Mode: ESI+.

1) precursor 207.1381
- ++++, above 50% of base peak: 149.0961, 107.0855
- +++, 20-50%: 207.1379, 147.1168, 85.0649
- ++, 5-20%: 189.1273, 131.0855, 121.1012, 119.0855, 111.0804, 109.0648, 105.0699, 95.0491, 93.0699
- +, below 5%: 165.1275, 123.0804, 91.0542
Ion formula C13H19O2+; adduct and structure open. Confidence 1.00. Elutes at 569 s.
Assigned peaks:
- 85.0649 C5H9O+
- 91.0542 C7H7+
- 93.0699 C7H9+
- 95.0491 C6H7O+
- 105.0699 C8H9+
- 107.0855 C8H11+
- 109.0648 C7H9O+
- 111.0804 C7H11O+
- 119.0855 C9H11+
- 123.0804 C8H11O+
- 131.0855 C10H11+
- 147.1168 C11H15+
- 149.0961 C10H13O+
- 165.1275 C11H17O+
- 189.1273 C13H17O+
- 207.1379 C13H19O2+ (precursor)

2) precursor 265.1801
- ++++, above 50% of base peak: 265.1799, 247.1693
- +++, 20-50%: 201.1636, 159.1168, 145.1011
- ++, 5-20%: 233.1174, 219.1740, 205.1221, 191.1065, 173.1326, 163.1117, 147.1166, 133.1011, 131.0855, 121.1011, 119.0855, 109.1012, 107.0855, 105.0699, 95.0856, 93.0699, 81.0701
Ion formula C16H25O3+; adduct and structure open. Confidence 1.00. Elutes at 570 s.
Assigned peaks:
- 81.0701 C6H9+
- 93.0699 C7H9+
- 95.0856 C7H11+
- 105.0699 C8H9+
- 107.0855 C8H11+
- 109.1012 C8H13+
- 119.0855 C9H11+
- 131.0855 C10H11+
- 133.1011 C10H13+
- 145.1011 C11H13+
- 147.1166 C11H15+
- 159.1168 C12H15+
- 163.1117 C11H15O+
- 173.1326 C13H17+
- 191.1065 C12H15O2+
- 201.1636 C15H21+
- 205.1221 C13H17O2+
- 219.1740 C15H23O+
- 247.1693 C16H23O2+
- 265.1799 C16H25O3+ (precursor)

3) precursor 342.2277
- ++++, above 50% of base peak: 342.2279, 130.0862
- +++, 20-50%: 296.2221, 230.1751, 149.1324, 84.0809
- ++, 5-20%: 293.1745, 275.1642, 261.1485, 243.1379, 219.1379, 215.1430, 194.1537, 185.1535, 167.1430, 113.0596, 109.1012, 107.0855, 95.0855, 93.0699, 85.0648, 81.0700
Likely formula C18H31NO5 ([M+H]+, ion C18H32NO5+). Confidence 0.94. Elutes at 571 s.
Assigned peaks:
- 81.0700 C6H9+
- 84.0809 C5H10N+
- 85.0648 C5H9O+
- 93.0699 C7H9+
- 95.0855 C7H11+
- 107.0855 C8H11+
- 109.1012 C8H13+
- 113.0596 C6H9O2+
- 130.0862 C6H12NO2+
- 149.1324 C11H17+
- 167.1430 C11H19O+
- 185.1535 C11H21O2+
- 194.1537 C12H20NO+
- 215.1430 C15H19O+
- 230.1751 C12H24NO3+
- 243.1379 C16H19O2+
- 261.1485 C16H21O3+
- 275.1642 C17H23O3+
- 293.1745 C17H25O4+
- 296.2221 C17H30NO3+
- 342.2279 C18H32NO5+ (precursor)

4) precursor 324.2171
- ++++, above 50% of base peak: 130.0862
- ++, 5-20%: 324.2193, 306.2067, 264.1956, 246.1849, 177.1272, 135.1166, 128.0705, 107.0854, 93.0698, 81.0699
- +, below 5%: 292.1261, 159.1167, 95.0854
Ion formula C18H30NO4+; adduct and structure open. Confidence 0.99. Elutes at 572 s.
Assigned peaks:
- 81.0699 C6H9+
- 93.0698 C7H9+
- 95.0854 C7H11+
- 107.0854 C8H11+
- 128.0705 C6H10NO2+
- 130.0862 C6H12NO2+
- 135.1166 C10H15+
- 159.1167 C12H15+
- 177.1272 C12H17O+
- 246.1849 C16H24NO+
- 264.1956 C16H26NO2+
- 306.2067 C18H28NO3+
- 324.2193 C18H30NO4+ (precursor)

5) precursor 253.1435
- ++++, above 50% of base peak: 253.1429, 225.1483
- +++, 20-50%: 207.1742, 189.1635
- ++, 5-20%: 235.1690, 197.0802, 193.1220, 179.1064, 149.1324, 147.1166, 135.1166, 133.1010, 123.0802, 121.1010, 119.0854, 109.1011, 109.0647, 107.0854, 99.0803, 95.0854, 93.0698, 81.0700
Ion formula C14H21O4+; adduct and structure open. Confidence 0.93. Elutes at 573 s.
Assigned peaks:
- 81.0700 C6H9+
- 93.0698 C7H9+
- 95.0854 C7H11+
- 99.0803 C6H11O+
- 107.0854 C8H11+
- 109.0647 C7H9O+
- 109.1011 C8H13+
- 119.0854 C9H11+
- 123.0802 C8H11O+
- 133.1010 C10H13+
- 135.1166 C10H15+
- 147.1166 C11H15+
- 149.1324 C11H17+
- 179.1064 C11H15O2+
- 193.1220 C12H17O2+
- 197.0802 C10H13O4+
- 225.1483 C13H21O3+
- 253.1429 C14H21O4+ (precursor)

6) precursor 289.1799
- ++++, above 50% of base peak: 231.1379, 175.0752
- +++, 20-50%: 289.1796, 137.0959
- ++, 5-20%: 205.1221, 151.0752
Ion formula C18H25O3+; adduct and structure open. Confidence 1.00. Elutes at 573 s.
Assigned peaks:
- 137.0959 C9H13O+
- 151.0752 C9H11O2+
- 175.0752 C11H11O2+
- 205.1221 C13H17O2+
- 231.1379 C15H19O2+
- 289.1796 C18H25O3+ (precursor)

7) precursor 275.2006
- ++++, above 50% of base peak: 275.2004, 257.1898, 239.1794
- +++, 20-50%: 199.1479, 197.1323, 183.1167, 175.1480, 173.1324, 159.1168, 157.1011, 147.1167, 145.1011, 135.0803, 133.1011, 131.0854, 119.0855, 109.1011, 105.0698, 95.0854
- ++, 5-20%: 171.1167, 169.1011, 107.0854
Ion formula C18H27O2+; adduct and structure open. Confidence 1.00. Elutes at 574 s.
Assigned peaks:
- 95.0854 C7H11+
- 105.0698 C8H9+
- 107.0854 C8H11+
- 109.1011 C8H13+
- 119.0855 C9H11+
- 131.0854 C10H11+
- 133.1011 C10H13+
- 135.0803 C9H11O+
- 145.1011 C11H13+
- 147.1167 C11H15+
- 157.1011 C12H13+
- 159.1168 C12H15+
- 171.1167 C13H15+
- 173.1324 C13H17+
- 175.1480 C13H19+
- 197.1323 C15H17+
- 199.1479 C15H19+
- 239.1794 C18H23+
- 257.1898 C18H25O+
- 275.2004 C18H27O2+ (precursor)

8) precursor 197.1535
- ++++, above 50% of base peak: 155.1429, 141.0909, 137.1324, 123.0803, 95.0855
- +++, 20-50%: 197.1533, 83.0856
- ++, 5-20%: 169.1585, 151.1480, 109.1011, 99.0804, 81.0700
Ion formula C12H21O2+; adduct and structure open. Confidence 1.00. Elutes at 576 s.
Assigned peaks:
- 81.0700 C6H9+
- 83.0856 C6H11+
- 95.0855 C7H11+
- 99.0804 C6H11O+
- 109.1011 C8H13+
- 123.0803 C8H11O+
- 137.1324 C10H17+
- 141.0909 C8H13O2+
- 151.1480 C11H19+
- 155.1429 C10H19O+
- 169.1585 C11H21O+
- 197.1533 C12H21O2+ (precursor)

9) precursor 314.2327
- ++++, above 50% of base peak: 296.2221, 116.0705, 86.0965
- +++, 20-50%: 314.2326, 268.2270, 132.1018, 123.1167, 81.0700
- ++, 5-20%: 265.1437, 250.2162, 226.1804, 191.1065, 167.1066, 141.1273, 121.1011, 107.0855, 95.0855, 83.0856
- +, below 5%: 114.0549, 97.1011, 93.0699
Ion formula C17H32NO4+; adduct and structure open. Likely class: Carboxylic acids and derivatives. Confidence 1.00. Elutes at 577 s.
Assigned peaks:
- 81.0700 C6H9+
- 83.0856 C6H11+
- 86.0965 C5H12N+
- 93.0699 C7H9+
- 95.0855 C7H11+
- 97.1011 C7H13+
- 107.0855 C8H11+
- 114.0549 C5H8NO2+
- 116.0705 C5H10NO2+
- 123.1167 C9H15+
- 132.1018 C6H14NO2+
- 141.1273 C9H17O+
- 167.1066 C10H15O2+
- 226.1804 C13H24NO2+
- 250.2162 C16H28NO+
- 268.2270 C16H30NO2+
- 296.2221 C17H30NO3+
- 314.2326 C17H32NO4+ (precursor)

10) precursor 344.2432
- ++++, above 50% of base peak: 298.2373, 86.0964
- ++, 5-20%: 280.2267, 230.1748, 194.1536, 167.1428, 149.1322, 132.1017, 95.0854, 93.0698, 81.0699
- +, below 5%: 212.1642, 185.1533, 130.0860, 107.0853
Likely formula C18H33NO5 ([M+H]+, ion C18H34NO5+). Likely class: Carboxylic acids and derivatives. Confidence 0.96. Elutes at 578 s.
Assigned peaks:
- 81.0699 C6H9+
- 86.0964 C5H12N+
- 93.0698 C7H9+
- 95.0854 C7H11+
- 107.0853 C8H11+
- 130.0860 C6H12NO2+
- 132.1017 C6H14NO2+
- 149.1322 C11H17+
- 167.1428 C11H19O+
- 185.1533 C11H21O2+
- 194.1536 C12H20NO+
- 212.1642 C12H22NO2+
- 230.1748 C12H24NO3+
- 280.2267 C17H30NO2+
- 298.2373 C17H32NO3+

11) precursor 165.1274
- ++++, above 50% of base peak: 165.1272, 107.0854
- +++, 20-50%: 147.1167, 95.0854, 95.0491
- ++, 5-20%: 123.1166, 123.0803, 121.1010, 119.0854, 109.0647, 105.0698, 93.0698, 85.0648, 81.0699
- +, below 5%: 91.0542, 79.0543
Ion formula C11H17O+; adduct and structure open. Confidence 1.00. Elutes at 579 s.
Assigned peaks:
- 79.0543 C6H7+
- 81.0699 C6H9+
- 85.0648 C5H9O+
- 91.0542 C7H7+
- 93.0698 C7H9+
- 95.0491 C6H7O+
- 95.0854 C7H11+
- 105.0698 C8H9+
- 107.0854 C8H11+
- 109.0647 C7H9O+
- 119.0854 C9H11+
- 123.0803 C8H11O+
- 123.1166 C9H15+
- 147.1167 C11H15+
- 165.1272 C11H17O+ (precursor)

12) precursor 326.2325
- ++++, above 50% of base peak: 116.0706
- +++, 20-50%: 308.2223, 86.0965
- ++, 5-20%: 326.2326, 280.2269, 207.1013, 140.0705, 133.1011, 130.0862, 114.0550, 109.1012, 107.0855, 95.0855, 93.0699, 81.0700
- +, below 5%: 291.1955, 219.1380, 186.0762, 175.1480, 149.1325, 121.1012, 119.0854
Likely formula C18H31NO4 ([M+H]+, ion C18H32NO4+). Likely class: Carboxylic acids and derivatives. Confidence 0.74. Elutes at 580 s.
Assigned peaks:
- 81.0700 C6H9+
- 86.0965 C5H12N+
- 93.0699 C7H9+
- 95.0855 C7H11+
- 107.0855 C8H11+
- 109.1012 C8H13+
- 114.0550 C5H8NO2+
- 116.0706 C5H10NO2+
- 119.0854 C9H11+
- 130.0862 C6H12NO2+
- 133.1011 C10H13+
- 140.0705 C7H10NO2+
- 149.1325 C11H17+
- 175.1480 C13H19+
- 186.0762 C8H12NO4+
- 280.2269 C17H30NO2+
- 291.1955 C18H27O3+
- 308.2223 C18H30NO3+
- 326.2326 C18H32NO4+ (precursor)

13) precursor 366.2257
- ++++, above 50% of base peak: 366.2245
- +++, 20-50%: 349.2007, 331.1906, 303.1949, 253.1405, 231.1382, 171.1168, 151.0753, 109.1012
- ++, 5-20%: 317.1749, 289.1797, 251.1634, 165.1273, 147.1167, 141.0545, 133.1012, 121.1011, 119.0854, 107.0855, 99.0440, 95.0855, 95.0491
Ion formula C18H33NNaO5+; adduct and structure open. Another ion of the same compound would help confirm this. Confidence 0.91. Elutes at 581 s.
Assigned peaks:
- 95.0491 C6H7O+
- 95.0855 C7H11+
- 99.0440 C5H7O2+
- 107.0855 C8H11+
- 109.1012 C8H13+
- 119.0854 C9H11+
- 133.1012 C10H13+
- 141.0545 C7H9O3+
- 147.1167 C11H15+
- 151.0753 C9H11O2+
- 165.1273 C11H17O+
- 171.1168 C13H15+
- 231.1382 C15H19O2+
- 251.1634 C15H23O3+
- 253.1405 C12H22NaO4+
- 289.1797 C18H25O3+
- 366.2245 C18H33NNaO5+ (precursor)

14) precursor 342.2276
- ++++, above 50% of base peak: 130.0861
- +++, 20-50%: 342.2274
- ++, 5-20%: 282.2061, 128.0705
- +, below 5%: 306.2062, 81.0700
Ion formula C18H32NO5+; adduct and structure open. Likely class: Carboxylic acids and derivatives. Confidence 0.99. Elutes at 581 s.
Assigned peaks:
- 81.0700 C6H9+
- 128.0705 C6H10NO2+
- 130.0861 C6H12NO2+
- 282.2061 C16H28NO3+
- 306.2062 C18H28NO3+
- 342.2274 C18H32NO5+ (precursor)

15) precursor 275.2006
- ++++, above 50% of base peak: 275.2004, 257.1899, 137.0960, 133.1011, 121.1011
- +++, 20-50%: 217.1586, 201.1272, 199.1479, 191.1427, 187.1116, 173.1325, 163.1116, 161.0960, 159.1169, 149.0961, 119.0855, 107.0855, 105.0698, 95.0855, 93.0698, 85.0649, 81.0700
Ion formula C18H27O2+; adduct and structure open. Likely class: Fatty Acyls. Confidence 1.00. Elutes at 584 s.
Assigned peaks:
- 81.0700 C6H9+
- 85.0649 C5H9O+
- 93.0698 C7H9+
- 95.0855 C7H11+
- 105.0698 C8H9+
- 107.0855 C8H11+
- 119.0855 C9H11+
- 133.1011 C10H13+
- 137.0960 C9H13O+
- 149.0961 C10H13O+
- 159.1169 C12H15+
- 161.0960 C11H13O+
- 163.1116 C11H15O+
- 173.1325 C13H17+
- 187.1116 C13H15O+
- 191.1427 C13H19O+
- 199.1479 C15H19+
- 201.1272 C14H17O+
- 217.1586 C15H21O+
- 257.1899 C18H25O+
- 275.2004 C18H27O2+ (precursor)

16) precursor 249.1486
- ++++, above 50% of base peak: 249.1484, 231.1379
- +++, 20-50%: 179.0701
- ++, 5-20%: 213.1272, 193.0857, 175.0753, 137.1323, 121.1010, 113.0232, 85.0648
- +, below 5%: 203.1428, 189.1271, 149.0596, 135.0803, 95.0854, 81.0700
Likely formula C15H20O3 ([M+H]+, ion C15H21O3+). Confidence 0.77. Elutes at 586 s.
Assigned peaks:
- 81.0700 C6H9+
- 85.0648 C5H9O+
- 95.0854 C7H11+
- 113.0232 C5H5O3+
- 135.0803 C9H11O+
- 137.1323 C10H17+
- 149.0596 C9H9O2+
- 175.0753 C11H11O2+
- 179.0701 C10H11O3+
- 189.1271 C13H17O+
- 193.0857 C11H13O3+
- 203.1428 C14H19O+
- 213.1272 C15H17O+
- 231.1379 C15H19O2+
- 249.1484 C15H21O3+ (precursor)

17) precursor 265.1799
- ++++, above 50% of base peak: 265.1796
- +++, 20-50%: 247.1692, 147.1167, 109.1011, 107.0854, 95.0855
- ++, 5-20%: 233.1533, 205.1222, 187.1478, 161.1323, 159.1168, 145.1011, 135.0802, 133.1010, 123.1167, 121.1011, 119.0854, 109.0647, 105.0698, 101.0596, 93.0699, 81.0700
Ion formula C16H25O3+; adduct and structure open. Confidence 1.00. Elutes at 586 s.
Assigned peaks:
- 81.0700 C6H9+
- 93.0699 C7H9+
- 95.0855 C7H11+
- 101.0596 C5H9O2+
- 105.0698 C8H9+
- 107.0854 C8H11+
- 109.0647 C7H9O+
- 109.1011 C8H13+
- 119.0854 C9H11+
- 123.1167 C9H15+
- 133.1010 C10H13+
- 135.0802 C9H11O+
- 145.1011 C11H13+
- 147.1167 C11H15+
- 159.1168 C12H15+
- 161.1323 C12H17+
- 187.1478 C14H19+
- 205.1222 C13H17O2+
- 233.1533 C15H21O2+
- 247.1692 C16H23O2+
- 265.1796 C16H25O3+ (precursor)

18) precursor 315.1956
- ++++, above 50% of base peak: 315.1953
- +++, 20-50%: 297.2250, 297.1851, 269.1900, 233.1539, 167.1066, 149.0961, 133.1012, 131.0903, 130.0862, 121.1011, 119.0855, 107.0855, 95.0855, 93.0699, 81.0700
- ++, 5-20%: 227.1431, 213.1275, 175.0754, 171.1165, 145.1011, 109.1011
Ion formula C20H27O3+; adduct and structure open. Confidence 1.00. Elutes at 589 s.
Assigned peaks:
- 81.0700 C6H9+
- 93.0699 C7H9+
- 95.0855 C7H11+
- 107.0855 C8H11+
- 109.1011 C8H13+
- 119.0855 C9H11+
- 133.1012 C10H13+
- 145.1011 C11H13+
- 149.0961 C10H13O+
- 167.1066 C10H15O2+
- 171.1165 C13H15+
- 175.0754 C11H11O2+
- 213.1275 C15H17O+
- 227.1431 C16H19O+
- 233.1539 C15H21O2+
- 269.1900 C19H25O+
- 297.1851 C20H25O2+
- 315.1953 C20H27O3+ (precursor)

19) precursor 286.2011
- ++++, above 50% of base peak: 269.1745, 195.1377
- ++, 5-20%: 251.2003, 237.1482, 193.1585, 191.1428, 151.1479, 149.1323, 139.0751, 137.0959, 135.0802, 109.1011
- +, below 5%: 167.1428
Ion formula C15H28NO4+; adduct and structure open. Confidence 1.00. Elutes at 590 s.
Assigned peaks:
- 109.1011 C8H13+
- 135.0802 C9H11O+
- 137.0959 C9H13O+
- 139.0751 C8H11O2+
- 149.1323 C11H17+
- 151.1479 C11H19+
- 167.1428 C11H19O+
- 191.1428 C13H19O+
- 193.1585 C13H21O+
- 195.1377 C12H19O2+
- 237.1482 C14H21O3+
- 269.1745 C15H25O4+

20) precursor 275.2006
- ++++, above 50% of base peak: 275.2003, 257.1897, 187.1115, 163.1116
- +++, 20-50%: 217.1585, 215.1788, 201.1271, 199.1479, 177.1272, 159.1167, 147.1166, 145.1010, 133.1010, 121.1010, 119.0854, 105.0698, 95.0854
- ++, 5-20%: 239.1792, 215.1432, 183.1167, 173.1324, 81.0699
Ion formula C18H27O2+; adduct and structure open. Confidence 1.00. Elutes at 592 s.
Assigned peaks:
- 81.0699 C6H9+
- 95.0854 C7H11+
- 105.0698 C8H9+
- 119.0854 C9H11+
- 133.1010 C10H13+
- 145.1010 C11H13+
- 147.1166 C11H15+
- 159.1167 C12H15+
- 163.1116 C11H15O+
- 173.1324 C13H17+
- 177.1272 C12H17O+
- 187.1115 C13H15O+
- 199.1479 C15H19+
- 201.1271 C14H17O+
- 215.1432 C15H19O+
- 215.1788 C16H23+
- 217.1585 C15H21O+
- 239.1792 C18H23+
- 257.1897 C18H25O+
- 275.2003 C18H27O2+ (precursor)

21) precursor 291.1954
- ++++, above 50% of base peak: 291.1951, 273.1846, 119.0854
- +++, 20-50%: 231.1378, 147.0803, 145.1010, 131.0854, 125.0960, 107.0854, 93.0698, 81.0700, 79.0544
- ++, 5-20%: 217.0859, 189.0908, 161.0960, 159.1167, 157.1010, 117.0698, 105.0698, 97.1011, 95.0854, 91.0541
Ion formula C18H27O3+; adduct and structure open. Confidence 1.00. Elutes at 592 s.
Assigned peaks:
- 79.0544 C6H7+
- 81.0700 C6H9+
- 91.0541 C7H7+
- 93.0698 C7H9+
- 95.0854 C7H11+
- 97.1011 C7H13+
- 105.0698 C8H9+
- 107.0854 C8H11+
- 117.0698 C9H9+
- 119.0854 C9H11+
- 125.0960 C8H13O+
- 131.0854 C10H11+
- 145.1010 C11H13+
- 147.0803 C10H11O+
- 157.1010 C12H13+
- 159.1167 C12H15+
- 161.0960 C11H13O+
- 189.0908 C12H13O2+
- 231.1378 C15H19O2+
- 273.1846 C18H25O2+
- 291.1951 C18H27O3+ (precursor)

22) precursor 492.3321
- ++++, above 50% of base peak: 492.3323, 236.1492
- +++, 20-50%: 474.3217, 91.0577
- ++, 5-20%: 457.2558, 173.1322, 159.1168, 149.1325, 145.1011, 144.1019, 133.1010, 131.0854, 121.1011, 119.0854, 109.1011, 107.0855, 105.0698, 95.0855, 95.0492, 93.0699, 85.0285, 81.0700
Lipid: LDGTS 18:5 (C28H45NO6, [M+H]+). Elutes at 596 s.
Assigned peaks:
- 81.0700 C6H9+
- 85.0285 C4H5O2+
- 93.0699 C7H9+
- 95.0492 C6H7O+
- 95.0855 C7H11+
- 105.0698 C8H9+
- 107.0855 C8H11+
- 109.1011 C8H13+
- 119.0854 C9H11+
- 131.0854 C10H11+
- 133.1010 C10H13+
- 144.1019 C7H14NO2+
- 145.1011 C11H13+
- 149.1325 C11H17+
- 159.1168 C12H15+
- 173.1322 C13H17+
- 236.1492 C10H22NO5+
- 474.3217 C28H44NO5+
- 492.3323 C28H46NO6+ (precursor)

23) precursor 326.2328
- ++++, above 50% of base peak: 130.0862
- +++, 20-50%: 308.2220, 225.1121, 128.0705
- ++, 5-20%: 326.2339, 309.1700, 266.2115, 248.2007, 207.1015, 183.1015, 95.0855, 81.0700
Ion formula C18H32NO4+; adduct and structure open. Likely class: Carboxylic acids and derivatives. Confidence 1.00. Elutes at 596 s.
Assigned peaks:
- 81.0700 C6H9+
- 95.0855 C7H11+
- 128.0705 C6H10NO2+
- 130.0862 C6H12NO2+
- 183.1015 C10H15O3+
- 225.1121 C12H17O4+
- 248.2007 C16H26NO+
- 266.2115 C16H28NO2+
- 308.2220 C18H30NO3+
- 326.2339 C18H32NO4+ (precursor)

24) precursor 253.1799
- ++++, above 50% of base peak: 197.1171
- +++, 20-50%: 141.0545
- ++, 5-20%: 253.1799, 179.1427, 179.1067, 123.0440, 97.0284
Likely formula C15H24O3 ([M+H]+, ion C15H25O3+). Confidence 0.93. Elutes at 597 s.
Ranked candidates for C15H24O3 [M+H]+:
- 0.09 5,7-ditert-butyl-8-oxabicyclo[3.2.1]octane-3,6-dione, CC(C)(C)C1C(=O)C2(C(C)(C)C)CC(=O)CC1O2
- 0.04 CC(C)(C)CC(=O)C=CC=CC(=O)OC(C)(C)C (in silico)
- 0.87 other
Assigned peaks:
- 97.0284 C5H5O2+
- 123.0440 C7H7O2+
- 141.0545 C7H9O3+
- 179.1067 C11H15O2+
- 179.1427 C12H19O+
- 197.1171 C11H17O3+
- 253.1799 C15H25O3+ (precursor)

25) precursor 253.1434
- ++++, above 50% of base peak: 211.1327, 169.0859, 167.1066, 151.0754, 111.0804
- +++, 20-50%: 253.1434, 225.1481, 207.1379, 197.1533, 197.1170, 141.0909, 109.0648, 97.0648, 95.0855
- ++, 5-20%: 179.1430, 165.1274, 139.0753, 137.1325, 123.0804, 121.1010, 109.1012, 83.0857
Ion formula C14H21O4+; adduct and structure open. Confidence 1.00. Elutes at 599 s.
Assigned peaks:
- 83.0857 C6H11+
- 95.0855 C7H11+
- 97.0648 C6H9O+
- 109.0648 C7H9O+
- 109.1012 C8H13+
- 111.0804 C7H11O+
- 123.0804 C8H11O+
- 137.1325 C10H17+
- 139.0753 C8H11O2+
- 141.0909 C8H13O2+
- 151.0754 C9H11O2+
- 165.1274 C11H17O+
- 167.1066 C10H15O2+
- 169.0859 C9H13O3+
- 179.1430 C12H19O+
- 197.1170 C11H17O3+
- 197.1533 C12H21O2+
- 207.1379 C13H19O2+
- 211.1327 C12H19O3+
- 225.1481 C13H21O3+
- 253.1434 C14H21O4+ (precursor)

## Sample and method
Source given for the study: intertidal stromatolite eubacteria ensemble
Mass spectrometer: Q Exactive
Sample metadata: extract: methanol (100%); material: pool water (dissolved organic matter); method: C18 reverse phase, positive ESI, Q Exactive; setting: stromatolite barrage pool; site: S2
Title: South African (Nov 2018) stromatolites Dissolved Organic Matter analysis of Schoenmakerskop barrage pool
